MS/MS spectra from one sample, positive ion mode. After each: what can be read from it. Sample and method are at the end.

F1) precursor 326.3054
81.0701:9[C6H9+] 85.0285:3 105.0699:2 107.0856:2 109.0648:3 123.0804:5[C8H11O+] 127.0755:11[C7H11O2+] 133.1013:3 151.1119:7[C10H15O+] 158.1906:7[C10H24N+] 169.1224:100[C10H17O2+] 326.3056:51[C20H40NO2+ precursor]
Which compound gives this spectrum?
Ion formula C20H40NO2+; adduct and structure open. Elutes at 517 s.

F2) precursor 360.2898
81.0701:6[C6H9+] 84.0809:4[C5H10N+] 91.0543:28[C7H7+] 97.0648:4[C6H9O+] 105.0701:4[C8H9+] 107.0857:5[C8H11+] 109.1013:11[C8H13+] 123.0804:5[C8H11O+] 133.1012:12[C10H13+] 169.1224:4[C10H17O2+] 207.1745:15[C14H23O+] 225.1851:66[C14H25O2+] 268.2274:6[C16H30NO2+] 360.2905:100[C23H38NO2+ precursor]
Identity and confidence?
Ion formula C23H38NO2+; adduct and structure open. Class: Benzene and substituted derivatives. Elutes at 518 s.

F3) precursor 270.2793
85.0650:81[C5H9O+] 88.0760:3 92.0262:5 94.0233:5 98.0601:14 130.0864:19 158.1906:3 186.2218:73[C12H28N+] 197.0814:2 270.2795:100[C17H36NO+ precursor]
Best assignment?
Ion formula C17H36NO+; adduct and structure open. Elutes at 521 s.

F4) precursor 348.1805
91.0543:92[C7H7+] 136.1122:36[C9H14N+] 213.2041:14 214.1228:79[C14H16NO+] 242.1176:47[C15H16NO2+] 246.1494:26[C15H20NO2+] 256.2269:32 256.2631:10 274.1436:100[C16H20NO3+] 284.1284:36[C17H18NO3+] 312.2888:10 312.3268:11 316.1546:91[C18H22NO4+] 348.1825:14[C19H26NO5+ precursor]
What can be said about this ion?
C19H26NO5+; most likely C19H25NO5 as [M+H]+. No structure assigned. Elutes at 525 s.

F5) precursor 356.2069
81.0700:13[C6H9+] 91.0544:12[C7H7+] 95.0856:16[C7H11+] 111.0805:11[C7H11O+] 117.0548:21[C5H9O3+] 139.1117:11[C9H15O+] 155.1432:100[C10H19O+] 167.1064:11[C10H15O2+] 177.0543:15[C10H9O3+] 186.2216:12 200.2011:12[C12H26NO+] 202.2161:15 261.1486:42[C16H21O3+] 321.1707:71[C18H25O5+]
Annotation?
C18H30NO6+; most likely C18H26O6 as [M+NH4]+. No structure assigned. Elutes at 531 s.

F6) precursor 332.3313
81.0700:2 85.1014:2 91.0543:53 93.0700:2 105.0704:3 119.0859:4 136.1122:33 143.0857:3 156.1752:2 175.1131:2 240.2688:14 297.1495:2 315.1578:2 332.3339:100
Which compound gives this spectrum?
Unassigned. Elutes at 542 s.

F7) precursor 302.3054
85.0650:91[C5H9O+] 117.0911:11[C6H13O2+] 186.2217:8[C12H28N+] 302.3057:100[C18H40NO2+ precursor]
What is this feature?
Tentative composition C18H40NO2+. Elutes at 544 s.

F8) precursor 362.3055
81.0701:2[C6H9+] 83.0858:2[C6H11+] 85.0650:11[C5H9O+] 91.0543:25[C7H7+] 93.0701:1[C7H9+] 95.0856:3[C7H11+] 109.1016:2[C8H13+] 136.1126:2[C9H14N+] 199.1701:2[C12H23O2+] 227.2013:2[C14H27O2+] 254.2479:4[C16H32NO+] 270.2434:2[C16H32NO2+] 299.1630:3 362.3069:100[C23H40NO2+ precursor]
What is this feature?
Ion formula C23H40NO2+; adduct and structure open. Class: Benzene and substituted derivatives. Elutes at 545 s.

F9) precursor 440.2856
83.0856:3 89.0599:4 97.1012:13[C7H13+] 99.0441:3 107.0855:3 115.0753:2 117.0547:100[C5H9O3+] 121.0286:3 125.0965:14[C8H13O+] 157.1225:10[C9H17O2+] 161.0813:8[C7H13O4+] 169.1223:18[C10H17O2+] 229.1431:2
Identity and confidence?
C20H42NO9+; most likely C20H38O9 as [M+NH4]+. No structure assigned. Elutes at 549 s.

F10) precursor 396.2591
81.0701:2 83.0858:3 89.0599:2 91.0543:2 97.1012:13[C7H13+] 99.0442:3 107.0855:2 117.0547:100[C5H9O3+] 125.0961:15[C8H13O+] 157.1223:10[C9H17O2+] 161.0810:6[C7H13O4+] 169.1225:18[C10H17O2+]
Annotation?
C18H38NO8+; most likely C18H34O8 as [M+NH4]+. No structure assigned. Elutes at 550 s.

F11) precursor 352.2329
81.0701:3 83.0857:8[C6H11+] 91.0544:4[C7H7+] 97.1013:25[C7H13+] 99.0442:6[C5H7O2+] 107.0857:6[C8H11+] 117.0547:100[C5H9O3+] 125.0962:35[C8H13O+] 143.1071:2 157.1225:27[C9H17O2+] 161.0810:20[C7H13O4+] 169.1224:32[C10H17O2+] 171.1375:4 303.1830:3
Which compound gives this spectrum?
C16H34NO7+; most likely C16H30O7 as [M+NH4]+. No structure assigned. Elutes at 551 s.

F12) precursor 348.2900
91.0543:91[C7H7+] 238.2531:4[C16H32N+] 240.2688:7[C16H34N+] 256.2276:25[C15H30NO2+] 256.2638:38[C16H34NO+] 312.3260:8 330.3162:2 348.2903:100[C22H38NO2+ precursor]
Which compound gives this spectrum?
Ion formula C22H38NO2+; adduct and structure open. Elutes at 556 s.

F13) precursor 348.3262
91.0543:47[C7H7+] 136.1120:1 156.1748:1 238.2523:2 240.2682:3[C16H34N+] 256.2277:13 256.2639:20[C16H34NO+] 307.1906:1 310.3100:2 312.3259:5 331.1920:1 348.3271:100[C23H42NO+ precursor]
What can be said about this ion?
Ion formula C23H42NO+; adduct and structure open. Class: Benzene and substituted derivatives. Elutes at 558 s.

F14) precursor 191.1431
95.0856:5[C7H11+] 97.0649:13[C6H9O+] 107.0855:5[C8H11+] 109.0649:4[C7H9O+] 119.0857:3[C9H11+] 121.1012:6[C9H13+] 131.0857:7[C10H11+] 133.1013:12[C10H13+] 135.0805:5[C9H11O+] 145.1013:8[C11H13+] 149.0962:4[C10H13O+] 173.0963:6 173.1326:5[C13H17+] 191.1432:100[C13H19O+ precursor]
Annotation?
C13H19O+; most likely C13H18O as [M+H]+. No structure assigned. Elutes at 560 s.
Possible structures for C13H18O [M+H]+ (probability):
  0.11 4a,5,6-trimethyl-3,4,5,6-tetrahydronaphthalen-2-one, CC1C=CC2=CC(=O)CCC2(C)C1C
  0.11 4a,6,6-trimethyl-4,5-dihydro-3H-naphthalen-2-one, CC1(C)C=CC2=CC(=O)CCC2(C)C1
  0.78 other

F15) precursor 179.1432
79.0544:2[C6H7+] 81.0701:9[C6H9+] 83.0493:2[C5H7O+] 93.0700:1[C7H9+] 95.0856:10[C7H11+] 105.0700:4[C8H9+] 109.0649:21[C7H9O+] 119.0856:6[C9H11+] 121.1012:2[C9H13+] 123.0805:6[C8H11O+] 133.1012:2[C10H13+] 135.1169:3[C10H15+] 161.1325:3[C12H17+] 179.1431:100[C12H19O+ precursor]
Best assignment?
Ion formula C12H19O+; adduct and structure open. Elutes at 566 s.

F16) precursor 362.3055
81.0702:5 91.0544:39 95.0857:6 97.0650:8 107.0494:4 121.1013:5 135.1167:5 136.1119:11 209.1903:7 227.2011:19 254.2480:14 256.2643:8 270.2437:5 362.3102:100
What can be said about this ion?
No confident match or formula. Elutes at 571 s.

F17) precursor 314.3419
83.0857:4[C6H11+] 97.0648:1 97.1012:2[C7H13+] 129.0910:2 158.1904:11[C10H24N+] 174.1489:1 186.2217:4[C12H28N+] 314.3416:100[C20H44NO+ precursor]
Which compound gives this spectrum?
Ion formula C20H44NO+; adduct and structure open. Elutes at 571 s.

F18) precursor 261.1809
81.0701:13[C6H9+] 86.0602:64[C4H8NO+] 95.0857:12[C7H11+] 98.0727:61 100.0758:26[C5H10NO+] 114.0915:34[C6H12NO+] 115.0993:10 119.0857:10[C9H11+] 128.1071:100[C7H14NO+] 142.1229:81[C8H16NO+] 156.1385:25[C9H18NO+] 163.1483:11 185.1777:51 261.1832:17[C12H25N2O4+ precursor]
Best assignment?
C12H25N2O4+; most likely C12H24N2O4 as [M+H]+. No structure assigned. Elutes at 579 s.

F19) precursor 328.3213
85.0652:2[C5H9O+] 125.0961:6[C8H13O+] 143.1069:19[C8H15O2+] 153.1276:4[C10H17O+] 156.1750:3[C10H22N+] 158.1180:2[C8H16NO2+] 158.1907:5[C10H24N+] 171.1381:13[C10H19O2+] 172.1697:2[C10H22NO+] 186.2218:8[C12H28N+] 200.2011:7[C12H26NO+] 214.2168:7[C13H28NO+] 228.2322:3[C14H30NO+] 328.3218:100[C20H42NO2+ precursor]
What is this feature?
Ion formula C20H42NO2+; adduct and structure open. Elutes at 581 s.

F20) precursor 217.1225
95.0493:22[C6H7O+] 107.0492:25[C7H7O+] 133.0649:8[C9H9O+] 135.0806:29[C9H11O+] 143.0858:9[C11H11+] 147.0806:16[C10H11O+] 161.0962:36[C11H13O+] 171.0804:14[C12H11O+] 171.1168:13[C13H15+] 175.1119:10[C12H15O+] 189.0910:23[C12H13O2+] 189.1275:15[C13H17O+] 199.1120:19[C14H15O+] 217.1227:100[C14H17O2+ precursor]
What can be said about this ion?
Ion formula C14H17O2+; adduct and structure open. Elutes at 582 s.

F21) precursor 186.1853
81.0702:1 83.0858:1 85.0649:1 85.1014:1 86.0603:1 88.0758:23[C4H10NO+] 95.0857:1[C7H11+] 100.0757:1 102.0914:15[C5H12NO+] 116.1071:4[C6H14NO+] 126.0549:1 130.1226:1[C7H16NO+] 186.1854:100[C11H24NO+ precursor]
Identity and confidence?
C11H24NO+; most likely C11H23NO as [M+H]+. No structure assigned. Elutes at 583 s.
Possible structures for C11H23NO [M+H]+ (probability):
  0.49 undecanamide, CCCCCCCCCCC(N)=O
  0.51 other

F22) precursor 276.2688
91.0543:38[C7H7+] 184.2062:23[C12H26N+] 276.2690:100[C19H34N+ precursor]
What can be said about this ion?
Ion formula C19H34N+; adduct and structure open. Class: Benzene and substituted derivatives. Elutes at 584 s.

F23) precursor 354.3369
81.0701:10[C6H9+] 85.0286:4 91.0545:3 107.0856:3 109.0651:2 109.1012:2 123.0806:5[C8H11O+] 127.0755:10[C7H11O2+] 133.1015:4 151.1120:7[C10H15O+] 169.1225:100[C10H17O2+] 186.2220:7[C12H28N+] 354.3371:54[C22H44NO2+ precursor]
Which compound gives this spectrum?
Ion formula C22H44NO2+; adduct and structure open. Elutes at 586 s.

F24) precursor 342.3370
81.0700:3[C6H9+] 93.0699:3[C7H9+] 95.0853:2[C7H11+] 97.0647:1[C6H9O+] 107.0857:2[C8H11+] 109.1012:1[C8H13+] 111.1168:2[C8H15+] 125.0962:33[C8H13O+] 153.1270:3[C10H17O+] 157.1226:16[C9H17O2+] 183.1377:2[C11H19O2+] 185.1537:2[C11H21O2+] 186.2219:9[C12H28N+] 342.3365:100[C21H44NO2+ precursor]
Annotation?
Ion formula C21H44NO2+; adduct and structure open. Elutes at 587 s.

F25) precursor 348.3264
81.0701:12[C6H9+] 83.0858:11[C6H11+] 91.0544:100[C7H7+] 95.0856:12[C7H11+] 97.1013:10[C7H13+] 109.1012:6[C8H13+] 127.1120:7[C8H15O+] 136.1122:33[C9H14N+] 184.2029:8 186.2184:6 211.2011:32 240.2625:28 256.2559:20 312.3148:16
Which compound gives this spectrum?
Ion formula C23H42NO+; adduct and structure open. Elutes at 588 s.
Possible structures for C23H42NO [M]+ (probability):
  0.10 CCCCCCCCCCCCCC(O)[N+](C)(C)Cc1ccccc1 (in silico)
  0.90 other

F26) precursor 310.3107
81.0701:2[C6H9+] 83.0493:4[C5H7O+] 84.0810:2[C5H10N+] 95.0855:3[C7H11+] 97.0650:3[C6H9O+] 125.0962:21[C8H13O+] 127.1117:6[C8H15O+] 140.1072:8[C8H14NO+] 153.1275:3[C10H17O+] 155.1432:17[C10H19O+] 156.1749:29[C10H22N+] 184.2059:3[C12H26N+] 195.1385:3 310.3108:100[C20H40NO+ precursor]
Which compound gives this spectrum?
Tentative composition C20H40NO+. Elutes at 589 s.

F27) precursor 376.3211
81.0699:4[C6H9+] 91.0543:47[C7H7+] 93.0702:3[C7H9+] 95.0859:3[C7H11+] 109.1013:5[C8H13+] 155.1073:3[C9H15O2+] 184.2064:2[C12H26N+] 187.1332:3 284.2588:25[C17H34NO2+] 284.2952:13[C18H38NO+] 338.3427:4 340.3217:4 340.3580:15 376.3223:100[C24H42NO2+ precursor]
Best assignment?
C24H42NO2+; most likely C24H42NO2 as [M]+. No structure assigned. Elutes at 597 s.
Possible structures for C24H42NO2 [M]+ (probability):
  0.17 C[N+](C)(CCCCCCCCCCCCCCC(=O)O)Cc1ccccc1 (in silico)
  0.83 other

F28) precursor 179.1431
85.0649:12[C5H9O+] 93.0699:6[C7H9+] 95.0492:11[C6H7O+] 95.0856:10[C7H11+] 105.0700:13[C8H9+] 107.0856:18[C8H11+] 109.0649:18[C7H9O+] 109.1013:45[C8H13+] 119.0856:19[C9H11+] 121.1013:59[C9H13+] 123.0805:10[C8H11O+] 133.1013:8[C10H13+] 161.1326:47[C12H17+] 179.1431:100[C12H19O+ precursor]
What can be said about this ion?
Ion formula C12H19O+; adduct and structure open. Elutes at 599 s.

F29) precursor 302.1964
91.0543:79[C7H7+] 111.0805:23[C7H11O+] 136.1122:61 156.1748:22[C10H22N+] 167.1068:100[C10H15O2+] 169.0860:64[C9H13O3+] 179.1432:31[C12H19O+] 190.1358:23[C13H18O+•] 207.1382:28[C13H19O2+] 210.2217:23 211.1330:56[C12H19O3+] 225.1491:57[C13H21O3+] 253.1436:93[C14H21O4+] 267.1594:79[C15H23O4+]
Annotation?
Ion formula C15H28NO5+; adduct and structure open. Elutes at 599 s.

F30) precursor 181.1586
79.0544:4[C6H7+] 81.0701:6[C6H9+] 83.0493:5[C5H7O+] 83.0857:2[C6H11+] 93.0700:9[C7H9+] 95.0856:5[C7H11+] 97.0649:18[C6H9O+] 97.1012:3[C7H13+] 107.0856:7[C8H11+] 111.0805:16[C7H11O+] 121.1013:4[C9H13+] 125.0962:14[C8H13O+] 137.1326:2[C10H17+] 181.1587:100[C12H21O+ precursor]
Annotation?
Ion formula C12H21O+; adduct and structure open. Elutes at 608 s.

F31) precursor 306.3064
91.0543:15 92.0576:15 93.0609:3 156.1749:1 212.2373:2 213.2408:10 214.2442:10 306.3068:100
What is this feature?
No confident match or formula. Elutes at 622 s.

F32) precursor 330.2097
90.0561:3 91.0553:3 93.0699:4[C7H9+] 102.0914:6[C5H12NO+] 107.0857:3 113.0420:4 127.0577:10[C7H11S+] 135.1168:11[C10H15+] 169.1047:100[C10H17S+] 186.1312:11[C10H20NS+] 215.1103:3 229.1259:35[C12H21O2S+] 246.1525:13[C12H24NO2S+] 270.1889:18[C15H28NOS+]
Best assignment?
C17H32NO3S+; most likely C17H31NO3S as [M+H]+. No structure assigned. Class: Carboxylic acids and derivatives. Elutes at 632 s.

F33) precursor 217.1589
97.0650:2[C6H9O+] 119.0857:4[C9H11+] 133.1013:16[C10H13+] 147.0805:8[C10H11O+] 147.1170:3[C11H15+] 156.0936:2 157.1013:4[C12H13+] 161.0960:2[C11H13O+] 171.1169:8[C13H15+] 175.1122:4[C12H15O+] 175.1483:12[C13H19+] 184.1248:19[C14H16+•] 199.1482:25[C15H19+] 217.1590:100[C15H21O+ precursor]
What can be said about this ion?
Ion formula C15H21O+; adduct and structure open. Elutes at 633 s.

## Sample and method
Source given for the study: environmental samples
Mass spectrometer: Q Exactive
Material: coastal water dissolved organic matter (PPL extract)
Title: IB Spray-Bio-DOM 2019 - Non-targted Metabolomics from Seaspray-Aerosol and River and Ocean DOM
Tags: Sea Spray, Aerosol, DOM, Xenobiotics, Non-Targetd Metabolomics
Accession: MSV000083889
